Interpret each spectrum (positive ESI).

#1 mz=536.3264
81.071, 9 "C6H9+";
95.084, 7 "C7H11+";
104.107, 100 "C5H14NO+";
150.109, 6;
184.074, 46;
281.044, 6;
361.269, 5 "C19H33N6O+";
493.196, 5;
518.318, 6 "C28H37FN9+ (H2O lost)";
536.331, 39 "precursor"
ID: Ion C28H39FN9O+; neutral C28H38FN9O, RDBE 14; structure open.

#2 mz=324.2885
44.050, 100 "C2H6N+";
61.041, 16;
62.060, 99 "C2H8NO+";
95.085, 29 "C7H11+";
100.112, 12 "C6H14N+";
109.102, 37 "C8H13+";
133.099, 11;
175.147, 12 "C13H19+";
256.071, 13;
264.144, 13
ID: N-acylethanolamine; NAE 18:2; C20H37NO2; [M+H]+.

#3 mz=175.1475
65.038, 21 "C5H5+";
81.070, 39 "C6H9+ (C7H10 lost)";
91.054, 100 "C7H7+ (C6H12 lost)";
95.085, 32 "C7H11+ (C6H8 lost)";
96.935, 17;
105.071, 78 "C8H9+ (C5H10 lost)";
107.084, 19 "C8H11+ (C5H8 lost)";
119.086, 71 "C9H11+ (C4H8 lost)";
133.101, 23 "C10H13+ (C3H6 lost)";
175.148, 15 "precursor"
ID: Ion formula C13H19+; adduct and structure open. Estimated probability 1.00.

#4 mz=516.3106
104.108, 58 "C5H14NO+";
175.146, 26;
184.073, 100 "C5H15NO4P+";
206.252, 38;
247.092, 26 "C7H20O7P+";
258.113, 20 "C15H16NO3+";
328.215, 25;
457.229, 26;
472.342, 20;
498.294, 39 "C26H45NO6P+ (H2O lost)"
ID: lysophosphatidylcholine; LPC 18:4; C26H46NO7P; [M+H]+.

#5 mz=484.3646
60.081, 9 "C3H10N+";
85.029, 16 "C4H5O2+";
156.076, 6;
182.040, 7;
243.207, 6;
271.199, 8;
407.272, 13;
432.211, 6;
466.306, 5;
484.360, 100 "precursor"
ID: Level 3: CAR 20:2;O2 | C27H49NO6 | [M+H]+.

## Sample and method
Organism or sample type: Homo sapiens
Instrument: 6545 Q-TOF LC/MS
Data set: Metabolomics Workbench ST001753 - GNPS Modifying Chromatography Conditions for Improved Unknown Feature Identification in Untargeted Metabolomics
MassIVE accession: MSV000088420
